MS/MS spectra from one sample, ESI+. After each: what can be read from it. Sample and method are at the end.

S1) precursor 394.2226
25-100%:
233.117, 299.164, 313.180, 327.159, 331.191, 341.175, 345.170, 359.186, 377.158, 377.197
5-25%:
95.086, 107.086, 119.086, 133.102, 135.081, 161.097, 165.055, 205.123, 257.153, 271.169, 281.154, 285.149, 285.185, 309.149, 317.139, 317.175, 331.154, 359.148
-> Ion C21H32NO6+, likely [M+NH4]+ of C21H28O6; structure open. Observed at 8.2 min.
Fragment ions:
- 95.086 C7H11+
- 107.086 C8H11+
- 119.086 C9H11+
- 133.102 C10H13+
- 135.081 C9H11O+
- 161.097 C11H13O+
- 165.055 C9H9O3+
- 205.123 C13H17O2+ loss of C8H15NO4
- 233.117 C14H17O3+ loss of C7H15NO3
- 257.153 C17H21O2+ loss of C4H11NO4
- 271.169 C18H23O2+ loss of C3H9NO4
- 281.154 C19H21O2+ loss of C2H11NO4
- 285.149 C18H21O3+ loss of C3H11NO3
- 285.185 C19H25O2+ loss of C2H7NO4
- 299.164 C19H23O3+ loss of C2H9NO3
- 309.149 C20H21O3+ loss of CH11NO3
- 313.180 C20H25O3+ loss of CH7NO3
- 317.139 C18H21O5+ loss of C3H11NO
- 317.175 C19H25O4+ loss of C2H7NO2
- 327.159 C20H23O4+ loss of CH9NO2
- 331.154 C19H23O5+ loss of C2H9NO
- 331.191 C20H27O4+ loss of CH5NO2
- 341.175 C21H25O4+ loss of 2 H2O + NH3
- 345.170 C20H25O5+ loss of CH7NO
- 359.186 C21H27O5+ loss of H2O + NH3
- 377.197 C21H29O6+ loss of NH3

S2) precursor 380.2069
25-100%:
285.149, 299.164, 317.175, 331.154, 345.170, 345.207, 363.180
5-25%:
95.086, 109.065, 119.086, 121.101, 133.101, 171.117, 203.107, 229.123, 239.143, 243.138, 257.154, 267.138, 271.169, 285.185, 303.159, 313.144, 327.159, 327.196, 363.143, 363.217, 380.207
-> Ion C20H30NO6+, likely [M+NH4]+ of C20H26O6; structure open. Observed at 8.2 min.
Fragment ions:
- 95.086 C7H11+
- 109.065 C7H9O+
- 119.086 C9H11+
- 121.101 C9H13+
- 133.101 C10H13+
- 171.117 C13H15+
- 203.107 C13H15O2+ loss of C7H15NO4
- 229.123 C15H17O2+ loss of C5H13NO4
- 239.143 C17H19O+ loss of C3H11NO5
- 243.138 C16H19O2+ loss of C4H11NO4
- 257.154 C17H21O2+ loss of C3H9NO4
- 267.138 C18H19O2+ loss of C2H11NO4
- 271.169 C18H23O2+ loss of C2H7NO4
- 285.149 C18H21O3+ loss of C2H9NO3
- 285.185 C19H25O2+ loss of CH5NO4
- 299.164 C19H23O3+ loss of CH7NO3
- 303.159 C18H23O4+ loss of C2H7NO2
- 313.144 C19H21O4+ loss of CH9NO2
- 317.175 C19H25O4+ loss of CH5NO2
- 327.159 C20H23O4+ loss of 2 H2O + NH3
- 331.154 C19H23O5+ loss of CH7NO
- 345.170 C20H25O5+ loss of H2O + NH3
- 363.180 C20H27O6+ loss of NH3
- 380.207 precursor

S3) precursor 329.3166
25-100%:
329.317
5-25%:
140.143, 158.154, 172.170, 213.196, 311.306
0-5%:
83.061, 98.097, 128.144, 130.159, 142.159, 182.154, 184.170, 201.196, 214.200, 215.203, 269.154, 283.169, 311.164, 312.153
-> Ion C19H41N2O2+, likely [M+H]+ of C19H40N2O2; structure open. Class: Carboxylic acids and derivatives. Observed at 8.0 min.
Fragment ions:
- 83.061 C4H7N2+
- 98.097 C6H12N+
- 128.144 C8H18N+
- 130.159 C8H20N+ loss of C11H21NO2
- 140.143 C9H18N+ loss of C10H23NO2
- 142.159 C9H20N+ loss of C10H21NO2
- 158.154 C9H20NO+ loss of C10H21NO
- 172.170 C10H22NO+ loss of C9H19NO
- 184.170 C11H22NO+ loss of C8H19NO
- 201.196 C11H25N2O+ loss of C8H16O
- 213.196 C12H25N2O+ loss of C7H16O
- 311.306 C19H39N2O+ loss of H2O
- 329.317 precursor
Chance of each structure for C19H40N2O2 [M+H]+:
- CCCCCCCCNC(=O)CCNCCC(O)CCCCC (in silico) 11%
- other 89%

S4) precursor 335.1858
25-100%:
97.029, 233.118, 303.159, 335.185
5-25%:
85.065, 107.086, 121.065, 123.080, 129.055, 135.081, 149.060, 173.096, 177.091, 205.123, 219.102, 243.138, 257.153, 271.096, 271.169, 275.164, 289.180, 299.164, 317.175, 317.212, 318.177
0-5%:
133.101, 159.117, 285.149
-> The ion is C19H27O5+. Observed at 7.9 min.
Fragment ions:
- 85.065 C5H9O+
- 97.029 C5H5O2+
- 107.086 C8H11+
- 121.065 C8H9O+
- 123.080 C8H11O+
- 129.055 C6H9O3+
- 133.101 C10H13+
- 135.081 C9H11O+
- 149.060 C9H9O2+ loss of C10H18O3
- 159.117 C12H15+ loss of C7H12O5
- 173.096 C12H13O+ loss of C7H14O4
- 177.091 C11H13O2+ loss of C8H14O3
- 205.123 C13H17O2+ loss of C6H10O3
- 219.102 C13H15O3+ loss of C6H12O2
- 233.118 C14H17O3+ loss of C5H10O2
- 243.138 C16H19O2+ loss of C3H8O3
- 257.153 C17H21O2+ loss of C2H6O3
- 271.169 C18H23O2+ loss of CH2O2 + H2O
- 275.164 C17H23O3+ loss of C2H4O2
- 285.149 C18H21O3+ loss of CH6O2
- 289.180 C18H25O3+ loss of CH2O2
- 299.164 C19H23O3+ loss of 2 H2O
- 303.159 C18H23O4+ loss of CH4O
- 317.175 C19H25O4+ loss of H2O
- 335.185 precursor

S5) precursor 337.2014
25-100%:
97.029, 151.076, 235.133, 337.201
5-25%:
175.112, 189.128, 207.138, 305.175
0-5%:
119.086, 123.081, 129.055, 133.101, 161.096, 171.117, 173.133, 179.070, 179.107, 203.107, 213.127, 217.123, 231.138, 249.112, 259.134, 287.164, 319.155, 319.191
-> Ion C19H29O5+, likely [M+H]+ of C19H28O5; structure open. Observed at 7.9 min.
Fragment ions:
- 97.029 C5H5O2+
- 129.055 C6H9O3+
- 151.076 C9H11O2+ loss of C10H18O3
- 161.096 C11H13O+ loss of C8H16O4
- 175.112 C12H15O+ loss of C7H14O4
- 189.128 C13H17O+ loss of C6H12O4
- 207.138 C13H19O2+ loss of C6H10O3
- 217.123 C14H17O2+ loss of C5H12O3
- 235.133 C14H19O3+ loss of C5H10O2
- 305.175 C18H25O4+ loss of CH4O
- 319.191 C19H27O4+ loss of H2O
- 337.201 precursor

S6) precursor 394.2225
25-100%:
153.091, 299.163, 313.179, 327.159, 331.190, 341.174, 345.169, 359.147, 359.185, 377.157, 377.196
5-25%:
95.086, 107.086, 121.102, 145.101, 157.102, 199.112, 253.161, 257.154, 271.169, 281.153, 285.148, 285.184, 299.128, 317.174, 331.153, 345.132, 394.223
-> Ion C21H32NO6+, likely [M+NH4]+ of C21H28O6; structure open. Observed at 8.1 min.
Fragment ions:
- 95.086 C7H11+
- 107.086 C8H11+
- 121.102 C9H13+
- 145.101 C11H13+
- 153.091 C9H13O2+
- 157.102 C12H13+
- 199.112 C14H15O+ loss of C7H17NO5
- 257.154 C17H21O2+ loss of C4H11NO4
- 271.169 C18H23O2+ loss of C3H9NO4
- 281.153 C19H21O2+ loss of C2H11NO4
- 285.148 C18H21O3+ loss of C3H11NO3
- 299.128 C18H19O4+ loss of C3H13NO2
- 317.174 C19H25O4+ loss of C2H7NO2
- 327.159 C20H23O4+ loss of CH9NO2
- 331.190 C20H27O4+ loss of CH5NO2
- 341.174 C21H25O4+ loss of 2 H2O + NH3
- 359.185 C21H27O5+ loss of H2O + NH3
- 377.196 C21H29O6+ loss of NH3
- 394.223 precursor

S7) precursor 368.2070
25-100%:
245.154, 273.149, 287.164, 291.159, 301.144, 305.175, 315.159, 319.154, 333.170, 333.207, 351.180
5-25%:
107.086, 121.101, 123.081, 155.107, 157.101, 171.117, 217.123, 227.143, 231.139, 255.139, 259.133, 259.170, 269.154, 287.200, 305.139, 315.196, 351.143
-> Ion C19H30NO6+, likely [M+NH4]+ of C19H26O6; structure open. Observed at 7.9 min.
Fragment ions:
- 107.086 C8H11+
- 121.101 C9H13+
- 123.081 C8H11O+
- 155.107 C9H15O2+
- 157.101 C12H13+
- 171.117 C13H15+ loss of C6H15NO6
- 217.123 C14H17O2+ loss of C5H13NO4
- 227.143 C16H19O+ loss of C3H11NO5
- 231.139 C15H19O2+ loss of C4H11NO4
- 245.154 C16H21O2+ loss of C3H9NO4
- 255.139 C17H19O2+ loss of C2H11NO4
- 259.133 C16H19O3+ loss of C3H11NO3
- 259.170 C17H23O2+ loss of C2H7NO4
- 269.154 C18H21O2+ loss of CH9NO4
- 273.149 C17H21O3+ loss of C2H9NO3
- 287.164 C18H23O3+ loss of CH7NO3
- 291.159 C17H23O4+ loss of C2H7NO2
- 301.144 C18H21O4+ loss of CH9NO2
- 305.139 C17H21O5+ loss of C2H9NO
- 305.175 C18H25O4+ loss of CH5NO2
- 315.159 C19H23O4+ loss of 2 H2O + NH3
- 319.154 C18H23O5+ loss of CH7NO
- 333.170 C19H25O5+ loss of H2O + NH3
- 351.180 C19H27O6+ loss of NH3

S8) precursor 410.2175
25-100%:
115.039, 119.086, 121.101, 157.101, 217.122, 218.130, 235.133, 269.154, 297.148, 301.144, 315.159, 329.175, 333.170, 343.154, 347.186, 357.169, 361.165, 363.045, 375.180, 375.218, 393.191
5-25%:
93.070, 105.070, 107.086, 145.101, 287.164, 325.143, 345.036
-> Ion C21H32NO7+, likely [M+NH4]+ of C21H28O7; structure open. Observed at 8.0 min.
Fragment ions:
- 93.070 C7H9+
- 105.070 C8H9+
- 107.086 C8H11+
- 115.039 C5H7O3+
- 119.086 C9H11+
- 121.101 C9H13+
- 145.101 C11H13+
- 157.101 C12H13+
- 217.122 C14H17O2+ loss of C7H15NO5
- 218.130 C14H18O2+•
- 235.133 C14H19O3+ loss of C7H13NO4
- 269.154 C18H21O2+ loss of C3H11NO5
- 287.164 C18H23O3+ loss of C3H9NO4
- 297.148 C19H21O3+ loss of C2H11NO4
- 301.144 C18H21O4+ loss of C3H11NO3
- 315.159 C19H23O4+ loss of C2H9NO3
- 325.143 C20H21O4+ loss of CH11NO3
- 329.175 C20H25O4+ loss of CH7NO3
- 333.170 C19H25O5+ loss of C2H7NO2
- 343.154 C20H23O5+ loss of CH9NO2
- 347.186 C20H27O5+ loss of CH5NO2
- 361.165 C20H25O6+ loss of CH7NO
- 375.180 C21H27O6+ loss of H2O + NH3
- 393.191 C21H29O7+ loss of NH3

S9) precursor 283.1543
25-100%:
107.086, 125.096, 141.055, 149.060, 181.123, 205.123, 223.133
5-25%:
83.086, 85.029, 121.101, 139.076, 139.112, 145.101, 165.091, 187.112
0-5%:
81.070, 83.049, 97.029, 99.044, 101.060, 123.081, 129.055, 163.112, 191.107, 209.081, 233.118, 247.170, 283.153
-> The ion is C15H23O5+. Observed at 7.9 min.
Fragment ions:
- 83.086 C6H11+
- 85.029 C4H5O2+ loss of C11H18O3
- 107.086 C8H11+ loss of C7H12O5
- 121.101 C9H13+ loss of C6H10O5
- 125.096 C8H13O+ loss of C7H10O4
- 139.076 C8H11O2+ loss of C7H12O3
- 139.112 C9H15O+ loss of C6H8O4
- 141.055 C7H9O3+ loss of C8H14O2
- 145.101 C11H13+ loss of C4H10O5
- 149.060 C9H9O2+ loss of C6H14O3
- 165.091 C10H13O2+ loss of C5H10O3
- 181.123 C11H17O2+ loss of C4H6O3
- 187.112 C13H15O+ loss of C2H8O4
- 205.123 C13H17O2+ loss of C2H6O3
- 223.133 C13H19O3+ loss of C2H4O2
- 283.153 precursor

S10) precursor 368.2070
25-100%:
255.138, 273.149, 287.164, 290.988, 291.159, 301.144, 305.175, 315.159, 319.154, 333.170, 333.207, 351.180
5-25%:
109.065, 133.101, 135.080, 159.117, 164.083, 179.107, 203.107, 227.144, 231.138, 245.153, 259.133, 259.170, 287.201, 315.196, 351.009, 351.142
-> Ion C19H30NO6+, likely [M+NH4]+ of C19H26O6; structure open. Observed at 8.1 min.
Fragment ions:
- 109.065 C7H9O+
- 133.101 C10H13+
- 135.080 C9H11O+
- 159.117 C12H15+
- 164.083 C10H12O2+•
- 179.107 C11H15O2+ loss of C8H15NO4
- 203.107 C13H15O2+ loss of C6H15NO4
- 227.144 C16H19O+ loss of C3H11NO5
- 231.138 C15H19O2+ loss of C4H11NO4
- 245.153 C16H21O2+ loss of C3H9NO4
- 255.138 C17H19O2+ loss of C2H11NO4
- 259.133 C16H19O3+ loss of C3H11NO3
- 259.170 C17H23O2+ loss of C2H7NO4
- 273.149 C17H21O3+ loss of C2H9NO3
- 287.164 C18H23O3+ loss of CH7NO3
- 291.159 C17H23O4+ loss of C2H7NO2
- 301.144 C18H21O4+ loss of CH9NO2
- 305.175 C18H25O4+ loss of CH5NO2
- 315.159 C19H23O4+ loss of 2 H2O + NH3
- 319.154 C18H23O5+ loss of CH7NO
- 333.170 C19H25O5+ loss of H2O + NH3
- 351.180 C19H27O6+ loss of NH3

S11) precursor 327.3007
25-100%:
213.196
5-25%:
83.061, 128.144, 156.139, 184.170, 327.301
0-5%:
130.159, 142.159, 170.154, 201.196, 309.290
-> Ion C19H39N2O2+, likely [M+H]+ of C19H38N2O2; structure open. Observed at 8.0 min.
Fragment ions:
- 83.061 C4H7N2+
- 128.144 C8H18N+ loss of C11H21NO2
- 130.159 C8H20N+ loss of C11H19NO2
- 142.159 C9H20N+ loss of C10H19NO2
- 156.139 C9H18NO+ loss of C10H21NO
- 184.170 C11H22NO+ loss of C8H17NO
- 201.196 C11H25N2O+ loss of C8H14O
- 213.196 C12H25N2O+ loss of C7H14O
- 327.301 precursor

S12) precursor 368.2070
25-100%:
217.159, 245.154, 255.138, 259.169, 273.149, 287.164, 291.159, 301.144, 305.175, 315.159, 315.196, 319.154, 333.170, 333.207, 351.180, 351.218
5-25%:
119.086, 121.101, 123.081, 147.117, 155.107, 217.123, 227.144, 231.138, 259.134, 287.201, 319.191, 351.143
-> Ion C19H30NO6+, likely [M+NH4]+ of C19H26O6; structure open. Observed at 8.2 min.
Fragment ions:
- 119.086 C9H11+
- 121.101 C9H13+
- 123.081 C8H11O+
- 147.117 C11H15+
- 155.107 C9H15O2+
- 217.123 C14H17O2+ loss of C5H13NO4
- 217.159 C15H21O+ loss of C4H9NO5
- 227.144 C16H19O+ loss of C3H11NO5
- 231.138 C15H19O2+ loss of C4H11NO4
- 245.154 C16H21O2+ loss of C3H9NO4
- 255.138 C17H19O2+ loss of C2H11NO4
- 259.134 C16H19O3+ loss of C3H11NO3
- 259.169 C17H23O2+ loss of C2H7NO4
- 273.149 C17H21O3+ loss of C2H9NO3
- 287.164 C18H23O3+ loss of CH7NO3
- 291.159 C17H23O4+ loss of C2H7NO2
- 301.144 C18H21O4+ loss of CH9NO2
- 305.175 C18H25O4+ loss of CH5NO2
- 315.159 C19H23O4+ loss of 2 H2O + NH3
- 319.154 C18H23O5+ loss of CH7NO
- 333.170 C19H25O5+ loss of H2O + NH3
- 351.180 C19H27O6+ loss of NH3

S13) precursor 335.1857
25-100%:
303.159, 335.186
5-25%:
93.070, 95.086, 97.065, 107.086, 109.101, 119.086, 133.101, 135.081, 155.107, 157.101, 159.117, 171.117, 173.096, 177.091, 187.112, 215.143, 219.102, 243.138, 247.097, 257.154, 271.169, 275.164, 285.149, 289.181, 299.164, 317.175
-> The ion is C19H27O5+. Observed at 8.2 min.
Fragment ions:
- 93.070 C7H9+
- 95.086 C7H11+
- 97.065 C6H9O+
- 107.086 C8H11+
- 109.101 C8H13+
- 119.086 C9H11+
- 133.101 C10H13+
- 135.081 C9H11O+
- 155.107 C9H15O2+ loss of C10H12O3
- 157.101 C12H13+ loss of C7H14O5
- 159.117 C12H15+ loss of C7H12O5
- 171.117 C13H15+ loss of C6H12O5
- 173.096 C12H13O+ loss of C7H14O4
- 177.091 C11H13O2+ loss of C8H14O3
- 187.112 C13H15O+ loss of C6H12O4
- 215.143 C15H19O+ loss of C4H8O4
- 219.102 C13H15O3+ loss of C6H12O2
- 243.138 C16H19O2+ loss of C3H8O3
- 247.097 C14H15O4+ loss of C5H12O
- 257.154 C17H21O2+ loss of C2H6O3
- 271.169 C18H23O2+ loss of CH2O2 + H2O
- 275.164 C17H23O3+ loss of C2H4O2
- 285.149 C18H21O3+ loss of CH6O2
- 289.181 C18H25O3+ loss of CH2O2
- 299.164 C19H23O3+ loss of 2 H2O
- 303.159 C18H23O4+ loss of CH4O
- 317.175 C19H25O4+ loss of H2O
- 335.186 precursor

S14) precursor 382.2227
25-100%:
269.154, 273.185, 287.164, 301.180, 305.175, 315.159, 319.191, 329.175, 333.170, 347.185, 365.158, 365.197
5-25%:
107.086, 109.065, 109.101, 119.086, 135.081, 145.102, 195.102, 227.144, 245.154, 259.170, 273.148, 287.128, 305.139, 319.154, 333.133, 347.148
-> Ion C20H32NO6+, likely [M+NH4]+ of C20H28O6; structure open. Observed at 8.1 min.
Fragment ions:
- 107.086 C8H11+
- 109.065 C7H9O+
- 109.101 C8H13+
- 119.086 C9H11+
- 135.081 C9H11O+
- 145.102 C11H13+
- 195.102 C11H15O3+ loss of C9H17NO3
- 245.154 C16H21O2+ loss of C4H11NO4
- 259.170 C17H23O2+ loss of C3H9NO4
- 269.154 C18H21O2+ loss of C2H11NO4
- 273.148 C17H21O3+ loss of C3H11NO3
- 273.185 C18H25O2+ loss of C2H7NO4
- 287.128 C17H19O4+ loss of C3H13NO2
- 287.164 C18H23O3+ loss of C2H9NO3
- 301.180 C19H25O3+ loss of CH7NO3
- 305.139 C17H21O5+ loss of C3H11NO
- 305.175 C18H25O4+ loss of C2H7NO2
- 315.159 C19H23O4+ loss of CH9NO2
- 319.154 C18H23O5+ loss of C2H9NO
- 319.191 C19H27O4+ loss of CH5NO2
- 329.175 C20H25O4+ loss of 2 H2O + NH3
- 333.170 C19H25O5+ loss of CH7NO
- 347.185 C20H27O5+ loss of H2O + NH3
- 365.197 C20H29O6+ loss of NH3

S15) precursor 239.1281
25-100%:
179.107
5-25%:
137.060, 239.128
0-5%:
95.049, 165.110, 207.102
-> Ion C13H19O4+, likely [M+H]+ of C13H18O4; structure open. Observed at 7.9 min.
Fragment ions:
- 95.049 C6H7O+ loss of C7H12O3
- 137.060 C8H9O2+ loss of C5H10O2
- 179.107 C11H15O2+ loss of C2H4O2
- 239.128 precursor

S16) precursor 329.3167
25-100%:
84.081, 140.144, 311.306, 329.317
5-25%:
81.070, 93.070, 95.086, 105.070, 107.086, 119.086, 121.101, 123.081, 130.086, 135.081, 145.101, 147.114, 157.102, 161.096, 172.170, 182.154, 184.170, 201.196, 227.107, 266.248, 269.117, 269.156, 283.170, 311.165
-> Ion C19H41N2O2+, likely [M+H]+ of C19H40N2O2; structure open. Observed at 8.1 min.
Fragment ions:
- 81.070 C6H9+
- 84.081 C5H10N+
- 93.070 C7H9+
- 95.086 C7H11+
- 105.070 C8H9+
- 107.086 C8H11+
- 119.086 C9H11+
- 121.101 C9H13+
- 123.081 C8H11O+
- 130.086 C6H12NO2+ loss of C13H29N
- 135.081 C9H11O+ loss of C10H30N2O
- 140.144 C9H18N+ loss of C10H23NO2
- 145.101 C11H13+ loss of C8H28N2O2
- 147.114 C6H15N2O2+ loss of C13H26
- 172.170 C10H22NO+ loss of C9H19NO
- 184.170 C11H22NO+ loss of C8H19NO
- 201.196 C11H25N2O+ loss of C8H16O
- 266.248 C17H32NO+ loss of C2H9NO
- 311.306 C19H39N2O+ loss of H2O
- 329.317 precursor

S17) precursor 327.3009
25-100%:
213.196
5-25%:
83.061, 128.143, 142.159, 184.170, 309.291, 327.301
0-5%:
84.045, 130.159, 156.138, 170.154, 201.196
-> Ion C19H39N2O2+, likely [M+H]+ of C19H38N2O2; structure open. Observed at 7.9 min.
Fragment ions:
- 83.061 C4H7N2+
- 128.143 C8H18N+ loss of C11H21NO2
- 130.159 C8H20N+ loss of C11H19NO2
- 142.159 C9H20N+ loss of C10H19NO2
- 184.170 C11H22NO+ loss of C8H17NO
- 213.196 C12H25N2O+ loss of C7H14O
- 309.291 C19H37N2O+ loss of H2O
- 327.301 precursor

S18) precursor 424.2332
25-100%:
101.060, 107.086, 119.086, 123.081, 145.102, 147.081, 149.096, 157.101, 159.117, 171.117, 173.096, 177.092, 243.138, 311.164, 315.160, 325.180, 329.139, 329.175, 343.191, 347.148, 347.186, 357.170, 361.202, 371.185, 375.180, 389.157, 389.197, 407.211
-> Ion C22H34NO7+, likely [M+NH4]+ of C22H30O7; structure open. Observed at 8.2 min.
Fragment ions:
- 101.060 C5H9O2+
- 107.086 C8H11+
- 119.086 C9H11+
- 123.081 C8H11O+
- 145.102 C11H13+
- 147.081 C10H11O+
- 149.096 C10H13O+
- 157.101 C12H13+
- 159.117 C12H15+
- 171.117 C13H15+
- 173.096 C12H13O+
- 177.092 C11H13O2+
- 243.138 C16H19O2+ loss of C6H15NO5
- 311.164 C20H23O3+ loss of C2H11NO4
- 315.160 C19H23O4+ loss of C3H11NO3
- 325.180 C21H25O3+ loss of CH9NO4
- 329.139 C19H21O5+ loss of C3H13NO2
- 329.175 C20H25O4+ loss of C2H9NO3
- 343.191 C21H27O4+ loss of CH7NO3
- 347.148 C19H23O6+ loss of C3H11NO
- 347.186 C20H27O5+ loss of C2H7NO2
- 357.170 C21H25O5+ loss of CH9NO2
- 361.202 C21H29O5+ loss of CH5NO2
- 371.185 C22H27O5+ loss of 2 H2O + NH3
- 375.180 C21H27O6+ loss of CH7NO
- 389.197 C22H29O6+ loss of H2O + NH3

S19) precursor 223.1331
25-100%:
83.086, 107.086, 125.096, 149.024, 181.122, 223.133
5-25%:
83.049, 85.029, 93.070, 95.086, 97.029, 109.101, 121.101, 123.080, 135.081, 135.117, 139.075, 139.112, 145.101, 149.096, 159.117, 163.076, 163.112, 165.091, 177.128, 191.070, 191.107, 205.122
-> The ion is C13H19O3+. Observed at 7.9 min.
Fragment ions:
- 83.049 C5H7O+ loss of C8H12O2
- 83.086 C6H11+ loss of C7H8O3
- 85.029 C4H5O2+ loss of C9H14O
- 93.070 C7H9+ loss of C6H10O3
- 95.086 C7H11+ loss of C6H8O3
- 97.029 C5H5O2+ loss of C8H14O
- 107.086 C8H11+ loss of C5H8O3
- 109.101 C8H13+ loss of C5H6O3
- 121.101 C9H13+ loss of C4H6O3
- 123.080 C8H11O+ loss of C5H8O2
- 125.096 C8H13O+ loss of C5H6O2
- 135.081 C9H11O+ loss of C4H8O2
- 135.117 C10H15+ loss of C3H4O3
- 139.075 C8H11O2+ loss of C5H8O
- 139.112 C9H15O+ loss of C4H4O2
- 145.101 C11H13+ loss of C2H6O3
- 149.096 C10H13O+ loss of C3H6O2
- 159.117 C12H15+ loss of CH2O2 + H2O
- 163.076 C10H11O2+ loss of C3H8O
- 163.112 C11H15O+ loss of C2H4O2
- 165.091 C10H13O2+ loss of C3H6O
- 177.128 C12H17O+ loss of CH2O2
- 181.122 C11H17O2+ loss of C2H2O
- 191.107 C12H15O2+ loss of CH4O
- 205.122 C13H17O2+ loss of H2O
- 223.133 precursor

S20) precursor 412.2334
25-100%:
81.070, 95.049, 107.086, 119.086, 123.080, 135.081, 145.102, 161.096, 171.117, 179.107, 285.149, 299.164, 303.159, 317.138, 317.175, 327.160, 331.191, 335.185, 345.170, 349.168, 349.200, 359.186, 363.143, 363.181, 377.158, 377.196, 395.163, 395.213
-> Ion C21H34NO7+, likely [M+NH4]+ of C21H30O7; structure open. Observed at 8.0 min.
Fragment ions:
- 81.070 C6H9+
- 95.049 C6H7O+
- 107.086 C8H11+
- 119.086 C9H11+
- 123.080 C8H11O+
- 135.081 C9H11O+
- 145.102 C11H13+
- 161.096 C11H13O+
- 171.117 C13H15+
- 179.107 C11H15O2+
- 285.149 C18H21O3+ loss of C3H13NO4
- 299.164 C19H23O3+ loss of C2H11NO4
- 303.159 C18H23O4+ loss of C3H11NO3
- 317.138 C18H21O5+ loss of C3H13NO2
- 317.175 C19H25O4+ loss of C2H9NO3
- 327.160 C20H23O4+ loss of CH11NO3
- 331.191 C20H27O4+ loss of CH7NO3
- 335.185 C19H27O5+ loss of C2H7NO2
- 345.170 C20H25O5+ loss of CH9NO2
- 359.186 C21H27O5+ loss of 2 H2O + NH3
- 363.181 C20H27O6+ loss of CH7NO
- 377.196 C21H29O6+ loss of H2O + NH3

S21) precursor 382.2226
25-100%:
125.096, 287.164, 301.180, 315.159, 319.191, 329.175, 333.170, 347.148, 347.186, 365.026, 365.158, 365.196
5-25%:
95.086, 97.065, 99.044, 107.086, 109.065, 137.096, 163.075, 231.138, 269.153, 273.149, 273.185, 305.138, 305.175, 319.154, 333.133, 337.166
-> Ion C20H32NO6+, likely [M+NH4]+ of C20H28O6; structure open. Observed at 8.0 min.
Fragment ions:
- 95.086 C7H11+
- 97.065 C6H9O+
- 99.044 C5H7O2+
- 107.086 C8H11+
- 109.065 C7H9O+
- 125.096 C8H13O+
- 137.096 C9H13O+
- 163.075 C10H11O2+
- 231.138 C15H19O2+ loss of C5H13NO4
- 269.153 C18H21O2+ loss of C2H11NO4
- 273.149 C17H21O3+ loss of C3H11NO3
- 273.185 C18H25O2+ loss of C2H7NO4
- 287.164 C18H23O3+ loss of C2H9NO3
- 301.180 C19H25O3+ loss of CH7NO3
- 305.138 C17H21O5+ loss of C3H11NO
- 305.175 C18H25O4+ loss of C2H7NO2
- 315.159 C19H23O4+ loss of CH9NO2
- 319.154 C18H23O5+ loss of C2H9NO
- 319.191 C19H27O4+ loss of CH5NO2
- 329.175 C20H25O4+ loss of 2 H2O + NH3
- 333.170 C19H25O5+ loss of CH7NO
- 337.166 C18H25O6+ loss of C2H7N
- 347.186 C20H27O5+ loss of H2O + NH3
- 365.196 C20H29O6+ loss of NH3

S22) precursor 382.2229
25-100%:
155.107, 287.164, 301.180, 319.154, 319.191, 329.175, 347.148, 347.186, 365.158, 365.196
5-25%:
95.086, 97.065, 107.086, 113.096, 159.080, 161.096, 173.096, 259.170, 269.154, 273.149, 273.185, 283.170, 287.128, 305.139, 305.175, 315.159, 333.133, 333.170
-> Ion C20H32NO6+, likely [M+NH4]+ of C20H28O6; structure open. Observed at 7.9 min.
Fragment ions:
- 95.086 C7H11+
- 97.065 C6H9O+
- 107.086 C8H11+
- 113.096 C7H13O+
- 155.107 C9H15O2+
- 159.080 C11H11O+
- 161.096 C11H13O+
- 173.096 C12H13O+
- 259.170 C17H23O2+ loss of C3H9NO4
- 269.154 C18H21O2+ loss of C2H11NO4
- 273.149 C17H21O3+ loss of C3H11NO3
- 273.185 C18H25O2+ loss of C2H7NO4
- 283.170 C19H23O2+ loss of CH9NO4
- 287.128 C17H19O4+ loss of C3H13NO2
- 287.164 C18H23O3+ loss of C2H9NO3
- 301.180 C19H25O3+ loss of CH7NO3
- 305.139 C17H21O5+ loss of C3H11NO
- 305.175 C18H25O4+ loss of C2H7NO2
- 315.159 C19H23O4+ loss of CH9NO2
- 319.154 C18H23O5+ loss of C2H9NO
- 319.191 C19H27O4+ loss of CH5NO2
- 329.175 C20H25O4+ loss of 2 H2O + NH3
- 333.170 C19H25O5+ loss of CH7NO
- 347.186 C20H27O5+ loss of H2O + NH3
- 365.196 C20H29O6+ loss of NH3

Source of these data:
Source given for the study: Ocean Environmental Samples
Instrument: Q Exactive
Study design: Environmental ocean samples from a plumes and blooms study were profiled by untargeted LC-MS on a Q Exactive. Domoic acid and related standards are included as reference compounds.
Sample: method: Q Exactive LC-MS
Study: 220420 PlumesBlooms EnvMetabOrbi
